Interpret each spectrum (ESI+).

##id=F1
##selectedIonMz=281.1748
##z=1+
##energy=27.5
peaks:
[79.055,999] "C6H7+"; [67.055,932] "C5H7+"; [93.070,772] "C7H9+"; [91.055,673] "C7H7+"; [81.071,611] "C6H9+"; [105.070,529] "C8H9+"
[147.117,436] "C11H15+"; [95.086,413] "C7H11+"; [83.050,355] "C5H7O+"; [55.055,353] "C4H7+"; [57.034,338] "C3H5O+"; [281.174,337] "precursor"
[171.117,307] "C13H15+"; [119.086,306] "C9H11+"
Result: The ion is C16H25O4+.

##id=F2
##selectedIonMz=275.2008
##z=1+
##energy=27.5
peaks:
[275.201,999] "precursor"; [105.070,553] "C8H9+"; [133.101,434] "C10H13+"; [91.055,399] "C7H7+"; [119.086,347] "C9H11+"; [81.071,256] "C6H9+"
[67.055,226] "C5H7+"; [79.055,225] "C6H7+"; [93.070,211] "C7H9+"; [107.086,189] "C8H11+"; [147.117,169] "C11H15+"; [131.086,167] "C10H11+"
[95.086,145] "C7H11+"; [145.101,145] "C11H13+"
Result: The ion is C18H27O2+. Class: Fatty Acyls.

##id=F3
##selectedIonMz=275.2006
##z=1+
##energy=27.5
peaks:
[275.201,999] "precursor"; [105.070,452] "C8H9+"; [91.055,335] "C7H7+"; [133.101,294] "C10H13+"; [119.086,287] "C9H11+"; [81.071,270] "C6H9+"
[79.055,215] "C6H7+"; [93.070,195] "C7H9+"; [67.055,178] "C5H7+"; [147.117,172] "C11H15+"; [95.086,145] "C7H11+"; [131.086,144] "C10H11+"
[107.086,138] "C8H11+"; [145.101,135] "C11H13+"
Result: The ion is C18H27O2+. Class: Fatty Acyls.

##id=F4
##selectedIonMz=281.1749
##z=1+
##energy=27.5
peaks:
[81.071,999] "C6H9+"; [95.086,687] "C7H11+"; [123.081,554] "C8H11O+"; [79.055,422] "C6H7+"; [93.070,379] "C7H9+"; [67.055,362] "C5H7+"
[151.075,331] "C9H11O2+"; [91.055,300] "C7H7+"; [281.175,257] "precursor"; [105.070,249] "C8H9+"; [165.091,218] "C10H13O2+"; [235.170,214] "C15H23O2+"
[69.071,211] "C5H9+"; [263.164,208] "C16H23O3+"
Result: The ion is C16H25O4+.

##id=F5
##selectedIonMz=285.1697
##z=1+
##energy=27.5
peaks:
[81.071,999] "C6H9+"; [147.117,679] "C11H15+"; [285.169,588] "precursor"; [67.055,468] "C5H7+"; [105.070,419] "C8H9+"; [91.055,383] "C7H7+"
[165.128,353] "C11H17O+"; [119.086,315] "C9H11+"; [79.055,310] "C6H7+"; [95.086,263] "C7H11+"; [242.057,253]; [123.117,246] "C9H15+"
[57.034,244] "C3H5O+"; [93.070,234] "C7H9+"
Result: The ion is C15H25O5+.

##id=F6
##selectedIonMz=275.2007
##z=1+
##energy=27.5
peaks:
[275.201,999] "precursor"; [105.070,585] "C8H9+"; [91.055,434] "C7H7+"; [133.101,420] "C10H13+"; [119.086,313] "C9H11+"; [79.055,277] "C6H7+"
[81.071,275] "C6H9+"; [93.071,235] "C7H9+"; [67.055,229] "C5H7+"; [107.086,213] "C8H11+"; [149.096,208] "C10H13O+"; [147.117,193] "C11H15+"
[55.055,169] "C4H7+"; [145.101,166] "C11H13+"
Result: The ion is C18H27O2+. Class: Fatty Acyls.

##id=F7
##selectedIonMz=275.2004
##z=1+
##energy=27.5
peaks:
[275.201,999] "precursor"; [105.070,521] "C8H9+"; [91.055,394] "C7H7+"; [133.101,359] "C10H13+"; [119.086,318] "C9H11+"; [79.055,220] "C6H7+"
[81.071,213] "C6H9+"; [93.070,206] "C7H9+"; [147.117,196] "C11H15+"; [67.055,193] "C5H7+"; [107.086,172] "C8H11+"; [131.086,154] "C10H11+"
[95.086,146] "C7H11+"; [55.055,133] "C4H7+"
Result: The ion is C18H27O2+. Class: Fatty Acyls.

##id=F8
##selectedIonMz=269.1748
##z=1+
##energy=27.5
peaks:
[81.071,999] "C6H9+"; [67.055,874] "C5H7+"; [269.175,811] "precursor"; [93.070,733] "C7H9+"; [79.055,539] "C6H7+"; [159.117,428] "C12H15+"
[91.055,394] "C7H7+"; [149.133,346] "C11H17+"; [107.086,323] "C8H11+"; [95.086,289] "C7H11+"; [69.071,283] "C5H9+"; [97.065,247] "C6H9O+"
[57.034,246] "C3H5O+"; [177.128,222] "C12H17O+"
Result: The ion is C15H25O4+.

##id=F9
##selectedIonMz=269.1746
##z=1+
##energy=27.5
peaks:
[81.071,999] "C6H9+"; [67.055,827] "C5H7+"; [93.070,707] "C7H9+"; [269.175,533] "precursor"; [79.055,445] "C6H7+"; [149.133,426] "C11H17+"
[107.086,377] "C8H11+"; [69.071,323] "C5H9+"; [57.034,297] "C3H5O+"; [95.086,270] "C7H11+"; [91.055,250] "C7H7+"; [159.117,249] "C12H15+"
[55.055,215] "C4H7+"; [83.086,210] "C6H11+"
Result: The ion is C15H25O4+.

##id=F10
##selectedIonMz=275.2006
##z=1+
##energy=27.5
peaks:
[275.201,999] "precursor"; [105.070,546] "C8H9+"; [91.055,386] "C7H7+"; [133.101,323] "C10H13+"; [119.086,318] "C9H11+"; [81.071,246] "C6H9+"
[93.070,214] "C7H9+"; [79.055,205] "C6H7+"; [147.117,193] "C11H15+"; [67.055,192] "C5H7+"; [131.086,149] "C10H11+"; [55.055,146] "C4H7+"
[95.086,146] "C7H11+"; [107.086,141] "C8H11+"
Result: The ion is C18H27O2+. Class: Fatty Acyls.

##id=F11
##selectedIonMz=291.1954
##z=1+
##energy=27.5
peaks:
[291.195,999] "precursor"; [273.185,326] "C18H25O2+"; [81.071,321] "C6H9+"; [79.055,300] "C6H7+"; [93.070,265] "C7H9+"; [135.081,257] "C9H11O+"
[91.055,248] "C7H7+"; [149.096,208] "C10H13O+"; [105.070,202] "C8H9+"; [67.055,196] "C5H7+"; [109.065,177] "C7H9O+"; [119.086,175] "C9H11+"
[121.065,163] "C8H9O+"; [131.086,163] "C10H11+"
Result: The ion is C18H27O3+.

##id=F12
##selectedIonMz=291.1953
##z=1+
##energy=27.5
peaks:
[291.195,999] "precursor"; [81.071,385] "C6H9+"; [273.185,383] "C18H25O2+"; [79.055,322] "C6H7+"; [119.086,300] "C9H11+"; [55.055,240] "C4H7+"
[91.055,227] "C7H7+"; [93.070,225] "C7H9+"; [67.055,223] "C5H7+"; [147.080,200] "C10H11O+"; [105.070,188] "C8H9+"; [123.081,178] "C8H11O+"
[95.050,174] "C6H7O+"; [117.070,159] "C9H9+"
Result: The ion is C18H27O3+.

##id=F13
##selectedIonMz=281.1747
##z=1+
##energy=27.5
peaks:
[79.055,999] "C6H7+"; [67.055,906] "C5H7+"; [81.071,747] "C6H9+"; [93.070,673] "C7H9+"; [91.055,644] "C7H7+"; [95.086,457] "C7H11+"
[105.070,412] "C8H9+"; [147.117,376] "C11H15+"; [119.086,356] "C9H11+"; [57.034,327] "C3H5O+"; [281.174,320] "precursor"; [83.050,313] "C5H7O+"
[95.050,286] "C6H7O+"; [171.117,286] "C13H15+"
Result: The ion is C16H25O4+.

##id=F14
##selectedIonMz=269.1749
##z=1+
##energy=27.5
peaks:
[81.071,999] "C6H9+"; [67.055,794] "C5H7+"; [93.070,705] "C7H9+"; [269.174,599] "precursor"; [79.055,490] "C6H7+"; [149.133,365] "C11H17+"
[107.086,362] "C8H11+"; [69.071,310] "C5H9+"; [95.086,295] "C7H11+"; [57.034,287] "C3H5O+"; [91.055,259] "C7H7+"; [159.117,244] "C12H15+"
[55.055,220] "C4H7+"; [121.101,203] "C9H13+"
Result: The ion is C15H25O4+.

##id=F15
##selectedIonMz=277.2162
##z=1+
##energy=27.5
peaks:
[277.216,999] "precursor"; [93.070,853] "C7H9+"; [79.055,597] "C6H7+"; [107.086,469] "C8H11+"; [81.071,429] "C6H9+"; [67.055,417] "C5H7+"
[121.102,414] "C9H13+"; [135.117,403] "C10H15+"; [95.086,368] "C7H11+"; [91.055,336] "C7H7+"; [69.071,248] "C5H9+"; [55.055,217] "C4H7+"
[149.133,202] "C11H17+"; [105.070,189] "C8H9+"
Result: The ion is C18H29O2+.

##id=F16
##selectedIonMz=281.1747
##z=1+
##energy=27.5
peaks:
[69.071,999] "C5H9+"; [81.071,632] "C6H9+"; [91.055,603] "C7H7+"; [79.055,581] "C6H7+"; [263.164,523] "C16H23O3+"; [165.091,428] "C10H13O2+"
[119.086,426] "C9H11+"; [93.071,404] "C7H9+"; [95.086,396] "C7H11+"; [67.055,385] "C5H7+"; [143.071,367] "C7H11O3+"; [217.158,346] "C15H21O+"
[105.071,311] "C8H9+"; [121.101,302] "C9H13+"
Result: The ion is C16H25O4+.

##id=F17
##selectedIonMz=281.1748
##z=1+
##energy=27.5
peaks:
[79.055,999] "C6H7+"; [67.055,904] "C5H7+"; [93.071,740] "C7H9+"; [81.071,722] "C6H9+"; [91.055,687] "C7H7+"; [105.070,547] "C8H9+"
[95.086,454] "C7H11+"; [281.175,405] "precursor"; [147.117,378] "C11H15+"; [55.055,350] "C4H7+"; [57.034,348] "C3H5O+"; [119.086,336] "C9H11+"
[171.117,331] "C13H15+"; [95.050,296] "C6H7O+"
Result: The ion is C16H25O4+.

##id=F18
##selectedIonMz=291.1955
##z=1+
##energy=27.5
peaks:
[151.075,999] "C9H11O2+"; [207.138,643] "C13H19O2+"; [291.195,559] "precursor"; [111.081,405] "C7H11O+"; [123.081,310] "C8H11O+"; [233.154,309] "C15H21O2+"
[189.128,263] "C13H17O+"; [95.086,178] "C7H11+"; [197.117,150] "C11H17O3+"; [107.050,148] "C7H7O+"; [93.071,146] "C7H9+"; [55.055,122] "C4H7+"
[107.086,115] "C8H11+"; [79.055,108] "C6H7+"
Result: The ion is C18H27O3+.

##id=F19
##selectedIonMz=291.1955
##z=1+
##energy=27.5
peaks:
[79.055,999] "C6H7+"; [91.055,988] "C7H7+"; [81.071,978] "C6H9+"; [291.195,908] "precursor"; [145.101,893] "C11H13+"; [93.070,884] "C7H9+"
[105.070,872] "C8H9+"; [131.086,858] "C10H11+"; [119.086,787] "C9H11+"; [273.185,786] "C18H25O2+"; [117.070,723] "C9H9+"; [67.055,702] "C5H7+"
[55.055,584] "C4H7+"; [95.086,521] "C7H11+"
Result: The ion is C18H27O3+.

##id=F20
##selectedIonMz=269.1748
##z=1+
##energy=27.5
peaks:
[81.071,999] "C6H9+"; [67.055,893] "C5H7+"; [269.175,884] "precursor"; [93.070,762] "C7H9+"; [79.055,460] "C6H7+"; [159.117,460] "C12H15+"
[149.133,412] "C11H17+"; [91.055,377] "C7H7+"; [107.086,319] "C8H11+"; [97.065,279] "C6H9O+"; [95.086,278] "C7H11+"; [57.034,273] "C3H5O+"
[177.127,248] "C12H17O+"; [69.071,245] "C5H9+"
Result: The ion is C15H25O4+.

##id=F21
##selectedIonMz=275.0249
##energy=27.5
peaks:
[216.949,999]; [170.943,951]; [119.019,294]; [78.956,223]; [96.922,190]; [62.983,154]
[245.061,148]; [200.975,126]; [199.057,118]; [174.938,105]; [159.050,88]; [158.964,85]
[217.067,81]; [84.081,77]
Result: Unknown.

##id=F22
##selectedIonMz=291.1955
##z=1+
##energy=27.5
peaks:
[291.196,999] "precursor"; [109.065,458] "C7H9O+"; [91.055,394] "C7H7+"; [79.055,372] "C6H7+"; [273.185,370] "C18H25O2+"; [81.071,349] "C6H9+"
[135.081,329] "C9H11O+"; [93.071,317] "C7H9+"; [67.055,293] "C5H7+"; [105.070,259] "C8H9+"; [119.086,228] "C9H11+"; [131.086,227] "C10H11+"
[107.086,212] "C8H11+"; [145.101,198] "C11H13+"
Result: The ion is C18H27O3+.

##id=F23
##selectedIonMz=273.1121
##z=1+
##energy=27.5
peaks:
[273.112,999] "precursor"; [232.073,360] "C13H12O4+•"; [201.091,331] "C13H13O2+"; [161.060,193] "C10H9O2+"; [217.050,184] "C12H9O4+"; [255.101,137] "C16H15O3+"
[229.086,127] "C14H13O3+"; [191.070,124] "C11H11O3+"; [195.081,123] "C14H11O+"; [189.055,119] "C11H9O3+"; [227.107,119] "C15H15O2+"; [167.086,116] "C13H11+"
[85.029,110] "C4H5O2+"; [187.075,100] "C12H11O2+"
Result: Level 4: C16H17O4+.

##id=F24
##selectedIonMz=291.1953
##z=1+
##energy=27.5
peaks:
[291.196,999] "precursor"; [81.071,608] "C6H9+"; [79.055,602] "C6H7+"; [119.086,573] "C9H11+"; [273.185,457] "C18H25O2+"; [91.055,408] "C7H7+"
[93.070,350] "C7H9+"; [147.080,320] "C10H11O+"; [117.070,305] "C9H9+"; [121.065,291] "C8H9O+"; [55.055,285] "C4H7+"; [105.070,273] "C8H9+"
[67.055,267] "C5H7+"; [145.101,267] "C11H13+"
Result: The ion is C18H27O3+.

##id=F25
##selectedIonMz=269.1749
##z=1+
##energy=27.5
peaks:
[81.071,999] "C6H9+"; [67.055,784] "C5H7+"; [93.070,779] "C7H9+"; [149.133,522] "C11H17+"; [79.055,492] "C6H7+"; [107.086,443] "C8H11+"
[269.175,440] "precursor"; [57.034,349] "C3H5O+"; [69.071,325] "C5H9+"; [95.086,299] "C7H11+"; [91.055,283] "C7H7+"; [159.117,264] "C12H15+"
[121.101,249] "C9H13+"; [55.055,205] "C4H7+"
Result: The ion is C15H25O4+.

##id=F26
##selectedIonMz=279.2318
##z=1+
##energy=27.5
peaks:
[81.071,999] "C6H9+"; [67.055,980] "C5H7+"; [95.086,842] "C7H11+"; [109.102,480] "C8H13+"; [279.232,433] "precursor"; [149.023,288]
[123.117,267] "C9H15+"; [93.070,138] "C7H9+"; [79.055,135] "C6H7+"; [69.071,113] "C5H9+"; [55.055,99] "C4H7+"; [137.133,97] "C10H17+"
[107.086,87] "C8H11+"; [121.101,80] "C9H13+"
Result: The ion is C18H31O2+. Class: Fatty Acyls.

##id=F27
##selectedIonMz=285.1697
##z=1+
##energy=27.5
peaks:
[81.071,999] "C6H9+"; [242.057,907]; [147.117,750] "C11H15+"; [285.169,634] "precursor"; [91.055,555] "C7H7+"; [81.034,537] "C5H5O+"
[67.055,498] "C5H7+"; [105.070,483] "C8H9+"; [193.122,460] "C12H17O2+"; [95.050,452] "C6H7O+"; [79.055,401] "C6H7+"; [119.086,385] "C9H11+"
[57.034,344] "C3H5O+"; [270.052,342]
Result: The ion is C15H25O5+.

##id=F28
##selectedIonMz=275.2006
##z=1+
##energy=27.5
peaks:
[275.201,999] "precursor"; [105.070,520] "C8H9+"; [149.096,505] "C10H13O+"; [79.055,450] "C6H7+"; [91.055,371] "C7H7+"; [67.055,343] "C5H7+"
[119.086,341] "C9H11+"; [107.086,302] "C8H11+"; [133.101,280] "C10H13+"; [107.050,276] "C7H7O+"; [93.070,265] "C7H9+"; [55.055,258] "C4H7+"
[81.071,235] "C6H9+"; [147.117,207] "C11H15+"
Result: The ion is C18H27O2+. Class: Fatty Acyls.

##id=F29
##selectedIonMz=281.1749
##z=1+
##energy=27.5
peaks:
[81.071,999] "C6H9+"; [95.086,595] "C7H11+"; [123.081,480] "C8H11O+"; [79.055,406] "C6H7+"; [151.076,384] "C9H11O2+"; [67.055,273] "C5H7+"
[93.070,247] "C7H9+"; [91.055,224] "C7H7+"; [281.174,204] "precursor"; [105.070,199] "C8H9+"; [263.164,160] "C16H23O3+"; [235.169,147] "C15H23O2+"
[69.071,129] "C5H9+"; [55.055,127] "C4H7+"
Result: The ion is C16H25O4+.

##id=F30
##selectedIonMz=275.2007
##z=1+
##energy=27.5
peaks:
[191.143,999] "C13H19O+"; [275.201,456] "precursor"; [135.081,220] "C9H11O+"; [111.081,197] "C7H11O+"; [171.117,160] "C13H15+"; [123.081,146] "C8H11O+"
[69.071,143] "C5H9+"; [181.122,142] "C11H17O2+"; [131.086,129] "C10H11+"; [93.070,97] "C7H9+"; [147.117,90] "C11H15+"; [119.086,88] "C9H11+"
[159.117,88] "C12H15+"; [105.070,86] "C8H9+"
Result: The ion is C18H27O2+.
Candidates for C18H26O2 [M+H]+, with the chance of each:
CC(=O)C=CC=C(C)C=CC12OC1(C)CCCC2(C)C, p=0.36
CC(=O)CCC=C(C)C=CC1=C(C)C(=O)CCC1(C)C, p=0.17
CC(=O)CCC=C(C)C=CC1C(C)=CC(=O)CC1(C)C, p=0.04
CC(=O)C=CC1(C)C(C)CCC2(C)C(C)=CC(=O)CC21, p=0.04
other, p=0.39

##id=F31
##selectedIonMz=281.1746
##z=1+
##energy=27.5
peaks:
[79.055,999] "C6H7+"; [67.055,799] "C5H7+"; [93.070,734] "C7H9+"; [91.055,681] "C7H7+"; [81.071,615] "C6H9+"; [105.070,445] "C8H9+"
[147.117,430] "C11H15+"; [281.175,426] "precursor"; [95.086,390] "C7H11+"; [119.086,318] "C9H11+"; [57.034,304] "C3H5O+"; [171.117,300] "C13H15+"
[83.050,293] "C5H7O+"; [55.055,291] "C4H7+"
Result: The ion is C16H25O4+.

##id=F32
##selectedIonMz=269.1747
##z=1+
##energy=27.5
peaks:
[81.071,999] "C6H9+"; [67.055,802] "C5H7+"; [93.070,783] "C7H9+"; [149.133,514] "C11H17+"; [269.175,461] "precursor"; [79.055,460] "C6H7+"
[107.086,400] "C8H11+"; [57.034,361] "C3H5O+"; [69.071,315] "C5H9+"; [95.086,266] "C7H11+"; [159.117,251] "C12H15+"; [121.101,246] "C9H13+"
[91.055,236] "C7H7+"; [55.055,213] "C4H7+"
Result: The ion is C15H25O4+.

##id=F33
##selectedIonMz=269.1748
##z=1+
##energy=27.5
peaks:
[81.071,999] "C6H9+"; [93.070,674] "C7H9+"; [67.055,644] "C5H7+"; [79.055,464] "C6H7+"; [269.174,440] "precursor"; [149.133,413] "C11H17+"
[107.086,364] "C8H11+"; [69.071,344] "C5H9+"; [95.086,289] "C7H11+"; [91.055,288] "C7H7+"; [57.034,285] "C3H5O+"; [159.117,230] "C12H15+"
[55.055,215] "C4H7+"; [83.086,204] "C6H11+"
Result: The ion is C15H25O4+.

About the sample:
Source given for the study: Raphanus sativus
Mass spectrometer: Q Exactive
Project: Reference metabolome of Raphanus sativus, several tissues, redundant spectra removed
